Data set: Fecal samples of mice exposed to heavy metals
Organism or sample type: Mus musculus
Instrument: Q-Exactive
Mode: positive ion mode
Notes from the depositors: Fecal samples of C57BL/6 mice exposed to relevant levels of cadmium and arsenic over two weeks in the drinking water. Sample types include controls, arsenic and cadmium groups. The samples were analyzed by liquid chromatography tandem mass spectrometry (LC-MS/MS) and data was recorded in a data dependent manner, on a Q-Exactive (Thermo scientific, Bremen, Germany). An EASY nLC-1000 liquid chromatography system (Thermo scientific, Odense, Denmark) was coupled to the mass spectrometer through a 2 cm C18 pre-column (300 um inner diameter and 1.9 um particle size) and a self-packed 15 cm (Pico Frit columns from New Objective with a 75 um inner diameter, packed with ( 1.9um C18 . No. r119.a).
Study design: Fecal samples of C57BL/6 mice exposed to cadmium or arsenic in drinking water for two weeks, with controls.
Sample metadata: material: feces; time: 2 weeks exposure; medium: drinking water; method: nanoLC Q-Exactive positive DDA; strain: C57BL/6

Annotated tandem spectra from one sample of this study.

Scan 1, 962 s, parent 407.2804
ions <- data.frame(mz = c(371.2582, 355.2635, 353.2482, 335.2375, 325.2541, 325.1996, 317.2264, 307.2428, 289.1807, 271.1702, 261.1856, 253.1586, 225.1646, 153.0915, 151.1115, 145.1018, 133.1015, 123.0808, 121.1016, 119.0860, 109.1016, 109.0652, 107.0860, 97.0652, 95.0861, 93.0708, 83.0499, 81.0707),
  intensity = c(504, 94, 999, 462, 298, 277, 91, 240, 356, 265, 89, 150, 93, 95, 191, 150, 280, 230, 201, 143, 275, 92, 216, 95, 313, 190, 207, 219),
  annotation = c("C24H35O3+ loss of 2 H2O", NA, "C24H33O2+ loss of 3 H2O", "C24H31O+ loss of H8O4", "C23H33O+ loss of CH6O4", NA, "C24H29+ loss of H10O5", "C23H31+", "C18H25O3+", NA, "C17H25O2+", NA, NA, "C9H13O2+", "C10H15O+", "C11H13+", "C10H13+", "C8H11O+", "C9H13+", "C9H11+", "C8H13+", "C7H9O+", "C8H11+", "C6H9O+", "C7H11+", "C7H9+", "C5H7O+", "C6H9+"))
Interpretation: C24H39O5+; most likely C24H38O5 as [M+H]+. No structure assigned. Class: Steroids and steroid derivatives. Confidence 0.90.
Ranked candidates for C24H38O5 [M+H]+: 7-Ketodeoxycholic acid, CC(CCC(=O)O)C1CCC2C3C(=O)CC4CC(O)CCC4(C)C3CC(O)C12C: 0.30 | 3alpha,12beta-Dihydroxy-11-oxo-5beta-cholan-24-oic Acid, CC(CCC(=O)O)C1CCC2C3CCC4CC(O)CCC4(C)C3C(=O)C(O)C12C: 0.08 | 3alpha,9alpha-Dihydroxy-11-oxo-5beta-cholan-24-oic Acid, CC(CCC(=O)O)C1CCC2C3CCC4CC(O)CCC4(C)C3(O)C(=O)CC12C: 0.08 | CC(CCC(=O)O)C1CCC2C(CC=O)C(C3(C)CCC(O)CC3=O)CCC12C: 0.03 | none of these: 0.51

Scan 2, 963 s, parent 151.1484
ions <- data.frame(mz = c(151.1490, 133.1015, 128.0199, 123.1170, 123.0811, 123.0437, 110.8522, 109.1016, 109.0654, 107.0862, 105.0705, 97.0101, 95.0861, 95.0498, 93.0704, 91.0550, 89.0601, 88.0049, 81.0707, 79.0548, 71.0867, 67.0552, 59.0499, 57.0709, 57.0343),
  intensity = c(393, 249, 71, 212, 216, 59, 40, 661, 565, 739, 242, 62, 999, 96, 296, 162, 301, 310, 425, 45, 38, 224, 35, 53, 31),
  annotation = c("precursor", NA, NA, "C9H15+ loss of C2H4", NA, NA, NA, "C8H13+ loss of C3H6", NA, "C8H11+ loss of C3H8", NA, NA, "C7H11+ loss of C4H8", NA, "C7H9+ loss of C4H10", NA, NA, NA, "C6H9+ loss of C5H10", "C6H7+ loss of C5H12", NA, "C5H7+ loss of C6H12", NA, "C4H9+ loss of C7H10", NA))
Interpretation: The ion is C11H19+. Confidence 1.00.

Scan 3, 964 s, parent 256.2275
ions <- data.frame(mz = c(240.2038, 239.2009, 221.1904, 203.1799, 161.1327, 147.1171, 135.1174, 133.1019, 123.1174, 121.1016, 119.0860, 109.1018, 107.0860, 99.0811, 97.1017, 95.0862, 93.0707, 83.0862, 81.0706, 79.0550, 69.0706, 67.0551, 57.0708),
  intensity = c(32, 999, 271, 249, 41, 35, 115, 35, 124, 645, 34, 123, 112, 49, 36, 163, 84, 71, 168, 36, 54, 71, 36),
  annotation = c(NA, "C15H27O2+ loss of NH3", "C15H25O+ loss of H2O + NH3", "C15H23+ loss of 2 H2O + NH3", "C12H17+ loss of C3H13NO2", NA, "C10H15+", NA, "C9H15+", "C9H13+", NA, "C8H13+", "C8H11+", "C6H11O+", NA, "C7H11+", "C7H9+", "C6H11+", "C6H9+", NA, "C5H9+", "C5H7+", NA))
Interpretation: The ion is C15H30NO2+. Confidence 1.00.

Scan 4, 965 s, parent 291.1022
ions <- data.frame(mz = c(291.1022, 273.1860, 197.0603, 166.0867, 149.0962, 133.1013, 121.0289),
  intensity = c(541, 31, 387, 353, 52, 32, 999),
  annotation = c("precursor", NA, "C13H9O2+ loss of C6H6O", NA, NA, NA, "C7H5O2+"))
Interpretation: C19H15O3+; most likely C19H14O3 as [M+H]+. No structure assigned. Class: Benzene and substituted derivatives. Confidence 0.96.
Ranked candidates for C19H14O3 [M+H]+: (4-hydroxyphenyl)-(4-phenoxyphenyl)methanone, O=C(c1ccc(O)cc1)c1ccc(Oc2ccccc2)cc1: 0.13 | (4-hydroxyphenyl)-[4-(4-hydroxyphenyl)phenyl]methanone, O=C(c1ccc(O)cc1)c1ccc(-c2ccc(O)cc2)cc1: 0.09 | (2-hydroxyphenyl)-(4-phenoxyphenyl)methanone, O=C(c1ccc(Oc2ccccc2)cc1)c1ccccc1O: 0.07 | (4-hydroxyphenyl)-(4-hydroxy-3-phenylphenyl)methanone, O=C(c1ccc(O)cc1)c1ccc(O)c(-c2ccccc2)c1: 0.03 | none of these: 0.68

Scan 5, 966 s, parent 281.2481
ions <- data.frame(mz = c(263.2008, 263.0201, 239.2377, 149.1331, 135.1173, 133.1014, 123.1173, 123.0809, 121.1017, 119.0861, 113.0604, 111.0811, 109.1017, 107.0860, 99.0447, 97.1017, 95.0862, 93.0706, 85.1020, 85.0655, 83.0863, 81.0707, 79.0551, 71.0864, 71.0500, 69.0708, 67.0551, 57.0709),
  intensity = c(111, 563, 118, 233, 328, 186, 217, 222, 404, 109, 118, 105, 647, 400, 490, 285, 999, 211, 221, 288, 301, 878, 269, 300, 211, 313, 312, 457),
  annotation = c(NA, NA, "C16H31O+ loss of C2H2O", "C11H17+", "C10H15+", "C10H13+", "C9H15+", "C8H11O+", "C9H13+", "C9H11+", "C6H9O2+", "C7H11O+", "C8H13+", "C8H11+", "C5H7O2+", "C7H13+", "C7H11+", "C7H9+", "C6H13+", "C5H9O+", "C6H11+", "C6H9+", "C6H7+", "C5H11+", "C4H7O+", "C5H9+", "C5H7+", "C4H9+"))
Interpretation: The ion is C18H33O2+. Confidence 1.00.

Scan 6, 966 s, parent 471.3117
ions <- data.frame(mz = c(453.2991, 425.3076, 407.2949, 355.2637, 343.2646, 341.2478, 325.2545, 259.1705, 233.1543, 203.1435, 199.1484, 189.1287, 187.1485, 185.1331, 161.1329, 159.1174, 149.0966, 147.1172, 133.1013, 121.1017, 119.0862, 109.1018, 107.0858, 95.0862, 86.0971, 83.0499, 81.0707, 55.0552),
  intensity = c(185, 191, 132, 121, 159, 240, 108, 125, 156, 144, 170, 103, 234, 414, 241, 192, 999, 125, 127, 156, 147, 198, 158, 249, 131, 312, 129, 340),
  annotation = c(NA, "C28H41O3+ loss of CH2O2", "C28H39O2+ loss of CH2O2 + H2O", "C24H35O2+", "C23H35O2+", "C23H33O2+", "C23H33O+", "C17H23O2+", "C15H21O2+", "C14H19O+", "C15H19+", "C13H17O+", "C14H19+", "C14H17+", "C12H17+", "C12H15+", "C10H13O+", "C11H15+", "C10H13+", "C9H13+", "C9H11+", "C8H13+", "C8H11+", "C7H11+", NA, "C5H7O+", "C6H9+", "C4H7+"))
Interpretation: The ion is best explained as C29H43O5+.

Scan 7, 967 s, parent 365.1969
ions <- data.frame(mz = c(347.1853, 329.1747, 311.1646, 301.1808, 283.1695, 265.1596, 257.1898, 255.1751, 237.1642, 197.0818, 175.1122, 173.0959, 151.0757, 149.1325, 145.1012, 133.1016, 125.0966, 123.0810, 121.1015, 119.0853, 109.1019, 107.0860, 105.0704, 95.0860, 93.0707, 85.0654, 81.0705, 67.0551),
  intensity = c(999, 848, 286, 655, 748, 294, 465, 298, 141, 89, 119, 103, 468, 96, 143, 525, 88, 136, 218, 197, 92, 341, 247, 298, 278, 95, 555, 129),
  annotation = c("C20H27O5+ loss of H2O", "C20H25O4+ loss of 2 H2O", "C20H23O3+ loss of 3 H2O", "C19H25O3+ loss of CH2O2 + H2O", "C19H23O2+ loss of CH6O4", "C19H21O+", NA, "C18H23O+", "C18H21+", "C10H13O4+", "C12H15O+", NA, "C9H11O2+", "C11H17+", "C11H13+", "C10H13+", "C8H13O+", "C8H11O+", "C9H13+", "C9H11+", "C8H13+", "C8H11+", "C8H9+", "C7H11+", "C7H9+", "C5H9O+", "C6H9+", "C5H7+"))
Interpretation: C20H29O6+; most likely C20H28O6 as [M+H]+. No structure assigned. Confidence 0.84.

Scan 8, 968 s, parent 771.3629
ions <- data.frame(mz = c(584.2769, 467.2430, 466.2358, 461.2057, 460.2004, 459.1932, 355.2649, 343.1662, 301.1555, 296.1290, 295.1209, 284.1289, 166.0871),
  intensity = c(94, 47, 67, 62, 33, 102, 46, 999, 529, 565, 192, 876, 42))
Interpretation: Unknown.

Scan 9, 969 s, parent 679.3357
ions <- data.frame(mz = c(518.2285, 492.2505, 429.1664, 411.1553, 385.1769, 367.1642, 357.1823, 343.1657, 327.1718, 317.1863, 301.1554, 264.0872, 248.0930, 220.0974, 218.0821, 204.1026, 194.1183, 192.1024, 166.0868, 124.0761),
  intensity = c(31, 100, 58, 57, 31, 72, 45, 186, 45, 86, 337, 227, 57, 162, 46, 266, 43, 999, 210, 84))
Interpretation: No annotation.

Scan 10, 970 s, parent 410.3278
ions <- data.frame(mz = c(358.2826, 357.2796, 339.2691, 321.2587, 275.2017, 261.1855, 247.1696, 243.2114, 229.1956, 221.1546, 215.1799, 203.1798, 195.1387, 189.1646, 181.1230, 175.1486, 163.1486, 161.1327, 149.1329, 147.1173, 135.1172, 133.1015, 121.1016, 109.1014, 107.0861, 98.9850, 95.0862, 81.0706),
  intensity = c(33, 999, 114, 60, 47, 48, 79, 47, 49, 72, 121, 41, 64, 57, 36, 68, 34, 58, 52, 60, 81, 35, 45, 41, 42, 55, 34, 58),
  annotation = c(NA, "C24H37O2+ loss of 2 H2O + NH3", "C24H35O+ loss of H9NO3", "C24H33+ loss of H11NO4", NA, NA, NA, NA, NA, "C14H21O2+", "C16H23+", "C15H23+", "C12H19O2+", "C14H21+", NA, "C13H19+", NA, "C12H17+", "C11H17+", "C11H15+", "C10H15+", NA, "C9H13+", "C8H13+", "C8H11+", NA, NA, "C6H9+"))
Interpretation: ChenoDeoxyCholic acid, CC(CCC(=O)O)C1CCC2C3C(O)CC4CC(O)CCC4(C)C3CCC12C or a close isomer (C24H40O4, [M+NH4]+). Class: Steroids and steroid derivatives. Confidence 0.91.
Ranked candidates for C24H40O4 [M+NH4]+: Deoxycholic acid, CC(CCC(=O)O)C1CCC2C3CCC4CC(O)CCC4(C)C3CC(O)C12C: 0.30 | ChenoDeoxyCholic acid, CC(CCC(=O)O)C1CCC2C3C(O)CC4CC(O)CCC4(C)C3CCC12C: 0.11 | Hyodeoxycholic acid, CC(CCC(=O)O)C1CCC2C3CC(O)C4CC(O)CCC4(C)C3CCC12C: 0.09 | 11beta,12beta-Dihydroxy-5beta-cholan-24-oic Acid, CC(CCC(=O)O)C1CCC2C3CCC4CCCCC4(C)C3C(O)C(O)C12C: 0.05 | CC(CCC(=O)O)C1CCC2C3CCC4CC(O)CCC4(C)C3C(O)CC12C: 0.05 | none of these: 0.40

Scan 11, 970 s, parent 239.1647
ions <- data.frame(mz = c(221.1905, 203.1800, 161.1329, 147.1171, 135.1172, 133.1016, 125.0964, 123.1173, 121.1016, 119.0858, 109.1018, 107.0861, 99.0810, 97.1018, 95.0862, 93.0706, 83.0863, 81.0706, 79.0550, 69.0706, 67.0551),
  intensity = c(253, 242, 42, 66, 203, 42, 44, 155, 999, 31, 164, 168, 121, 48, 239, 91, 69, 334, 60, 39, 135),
  annotation = c(NA, NA, "C12H17+ loss of C2H6O3", "C11H15+ loss of C3H8O3", "C10H15+", "C10H13+", "C8H13O+", "C9H15+", "C9H13+", NA, "C8H13+", "C8H11+", "C6H11O+", "C7H13+", "C7H11+", "C7H9+", "C6H11+", "C6H9+", "C6H7+", NA, "C5H7+"))
Interpretation: The ion is C14H23O3+. Confidence 1.00.

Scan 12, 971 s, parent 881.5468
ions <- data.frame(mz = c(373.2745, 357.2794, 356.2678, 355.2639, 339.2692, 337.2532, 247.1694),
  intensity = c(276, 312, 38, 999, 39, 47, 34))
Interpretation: Not annotated.

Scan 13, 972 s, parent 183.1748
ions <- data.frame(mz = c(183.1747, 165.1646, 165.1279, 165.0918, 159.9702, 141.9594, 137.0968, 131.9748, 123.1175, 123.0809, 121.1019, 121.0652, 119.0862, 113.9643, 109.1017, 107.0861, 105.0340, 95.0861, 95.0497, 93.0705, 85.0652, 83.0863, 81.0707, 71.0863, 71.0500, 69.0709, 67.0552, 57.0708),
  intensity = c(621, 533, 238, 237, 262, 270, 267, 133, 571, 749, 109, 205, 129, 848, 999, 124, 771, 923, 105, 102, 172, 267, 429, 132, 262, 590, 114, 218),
  annotation = c("precursor", "C12H21+ loss of H2O", NA, NA, NA, NA, NA, NA, "C9H15+ loss of C3H8O", NA, "C9H13+ loss of C3H10O", NA, NA, NA, "C8H13+ loss of C4H10O", NA, NA, "C7H11+ loss of C5H12O", NA, "C7H9+ loss of C5H14O", "C5H9O+ loss of C7H14", "C6H11+", "C6H9+", "C5H11+", "C4H7O+", "C5H9+", "C5H7+", "C4H9+"))
Interpretation: C12H23O+; most likely C12H22O as [M+H]+. No structure assigned. Confidence 0.98.

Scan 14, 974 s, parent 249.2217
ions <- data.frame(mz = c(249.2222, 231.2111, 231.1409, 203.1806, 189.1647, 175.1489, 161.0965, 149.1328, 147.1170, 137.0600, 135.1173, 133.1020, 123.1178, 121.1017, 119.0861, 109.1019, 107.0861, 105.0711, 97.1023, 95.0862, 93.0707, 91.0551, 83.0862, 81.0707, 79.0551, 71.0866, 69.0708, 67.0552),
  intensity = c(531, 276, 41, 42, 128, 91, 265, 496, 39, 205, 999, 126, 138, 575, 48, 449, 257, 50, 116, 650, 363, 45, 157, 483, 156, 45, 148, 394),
  annotation = c("precursor", "C17H27+ loss of H2O", NA, "C15H23+ loss of C2H6O", "C14H21+ loss of C3H8O", "C13H19+ loss of C4H10O", NA, "C11H17+", NA, NA, "C10H15+", "C10H13+", "C9H15+", "C9H13+", "C9H11+", "C8H13+", "C8H11+", "C8H9+", "C7H13+", "C7H11+", "C7H9+", "C7H7+", "C6H11+", "C6H9+", "C6H7+", "C5H11+", "C5H9+", "C5H7+"))
Interpretation: The ion is C17H29O+. Confidence 1.00.

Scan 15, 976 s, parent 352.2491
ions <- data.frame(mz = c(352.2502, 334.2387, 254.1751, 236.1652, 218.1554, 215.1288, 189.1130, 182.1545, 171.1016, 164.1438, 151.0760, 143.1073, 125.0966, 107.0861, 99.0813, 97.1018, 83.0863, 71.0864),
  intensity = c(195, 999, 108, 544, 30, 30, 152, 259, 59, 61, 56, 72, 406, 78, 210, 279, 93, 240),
  annotation = c("precursor", "C20H32NO3+ loss of H2O", "C14H24NO3+ loss of C6H10O", "C14H22NO2+", NA, NA, "C9H17O4+", "C11H20NO+", "C9H15O3+", "C11H18N+", "C9H11O2+", "C8H15O2+", "C8H13O+", "C8H11+", "C6H11O+", "C7H13+", "C6H11+", "C5H11+"))
Interpretation: The ion is C20H34NO4+. Class: Fatty Acyls. Confidence 0.99.

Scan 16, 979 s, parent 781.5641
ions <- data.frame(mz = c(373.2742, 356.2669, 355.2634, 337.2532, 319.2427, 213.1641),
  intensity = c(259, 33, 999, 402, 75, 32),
  annotation = c("C24H37O3+", NA, "C24H35O2+", "C24H33O+", "C24H31+", NA))
Interpretation: The ion is C48H77O8+. Class: Steroids and steroid derivatives. Confidence 1.00.
Ranked candidates for C24H38O4 [2M+H]+: 12alpha-hydroxy-3-oxo-5beta-cholan-24-oate, CC(CCC(=O)O)C1CCC2C3CCC4CC(=O)CCC4(C)C3CC(O)C12C: 0.30 | 7alpha-hydroxy-3-oxo-5beta-cholan-24-oate, CC(CCC(=O)O)C1CCC2C3C(O)CC4CC(=O)CCC4(C)C3CCC12C: 0.21 | 6beta-Hydroxy-3-oxo-5beta-cholan-24-oic Acid, CC(CCC(=O)O)C1CCC2C3CC(O)C4CC(=O)CCC4(C)C3CCC12C: 0.05 | none of these: 0.44

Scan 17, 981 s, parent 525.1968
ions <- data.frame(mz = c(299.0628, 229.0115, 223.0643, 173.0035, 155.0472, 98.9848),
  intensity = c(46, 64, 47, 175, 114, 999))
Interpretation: Unknown.

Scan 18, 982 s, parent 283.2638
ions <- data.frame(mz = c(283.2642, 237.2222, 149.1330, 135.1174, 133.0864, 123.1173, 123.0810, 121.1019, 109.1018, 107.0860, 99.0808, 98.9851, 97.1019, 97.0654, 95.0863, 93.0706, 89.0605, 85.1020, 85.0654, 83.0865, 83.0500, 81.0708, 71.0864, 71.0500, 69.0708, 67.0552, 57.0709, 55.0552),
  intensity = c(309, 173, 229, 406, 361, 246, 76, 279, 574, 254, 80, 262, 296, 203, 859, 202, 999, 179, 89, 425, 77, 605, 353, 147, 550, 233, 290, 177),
  annotation = c("precursor", "C16H29O+ loss of C2H6O", "C11H17+", "C10H15+", NA, "C9H15+", "C8H11O+", "C9H13+", "C8H13+", "C8H11+", "C6H11O+", NA, "C7H13+", "C6H9O+", "C7H11+", "C7H9+", NA, "C6H13+", "C5H9O+", "C6H11+", "C5H7O+", "C6H9+", "C5H11+", "C4H7O+", "C5H9+", "C5H7+", "C4H9+", "C4H7+"))
Interpretation: C18H35O2+; most likely C18H34O2 as [M+H]+. No structure assigned. Confidence 0.81.

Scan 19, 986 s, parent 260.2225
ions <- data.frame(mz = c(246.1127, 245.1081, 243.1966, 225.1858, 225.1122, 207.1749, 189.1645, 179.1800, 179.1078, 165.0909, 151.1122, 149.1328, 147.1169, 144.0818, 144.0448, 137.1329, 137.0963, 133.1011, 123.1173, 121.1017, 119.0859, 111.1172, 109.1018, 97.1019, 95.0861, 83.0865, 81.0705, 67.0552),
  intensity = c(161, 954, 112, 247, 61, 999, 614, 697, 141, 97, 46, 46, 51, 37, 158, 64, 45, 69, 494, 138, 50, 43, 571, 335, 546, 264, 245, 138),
  annotation = c(NA, NA, "C14H27O3+ loss of NH3", "C14H25O2+ loss of H2O + NH3", NA, "C14H23O+ loss of 2 H2O + NH3", "C14H21+ loss of H9NO3", "C13H23+ loss of CH7NO3", NA, NA, NA, "C11H17+", "C11H15+", NA, NA, "C10H17+", "C9H13O+", "C10H13+", "C9H15+", "C9H13+", "C9H11+", "C8H15+", "C8H13+", "C7H13+", "C7H11+", "C6H11+", "C6H9+", "C5H7+"))
Interpretation: C14H30NO3+; most likely C14H26O3 as [M+NH4]+. No structure assigned. Confidence 0.96.

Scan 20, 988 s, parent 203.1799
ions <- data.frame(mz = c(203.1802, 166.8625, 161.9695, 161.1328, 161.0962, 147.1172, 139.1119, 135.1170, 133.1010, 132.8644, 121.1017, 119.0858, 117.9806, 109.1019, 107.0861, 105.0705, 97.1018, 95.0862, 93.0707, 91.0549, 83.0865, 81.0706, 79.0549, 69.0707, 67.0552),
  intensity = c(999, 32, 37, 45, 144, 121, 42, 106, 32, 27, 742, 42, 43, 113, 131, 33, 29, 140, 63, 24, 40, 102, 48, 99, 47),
  annotation = c("precursor", NA, NA, "C12H17+ loss of C3H6", NA, "C11H15+ loss of C4H8", NA, "C10H15+ loss of C5H8", "C10H13+ loss of C5H10", NA, "C9H13+ loss of C6H10", "C9H11+ loss of C6H12", NA, "C8H13+ loss of C7H10", "C8H11+ loss of C7H12", "C8H9+ loss of C7H14", NA, "C7H11+", "C7H9+", NA, "C6H11+", "C6H9+", "C6H7+", "C5H9+", "C5H7+"))
Interpretation: The ion is C15H23+. Confidence 1.00.
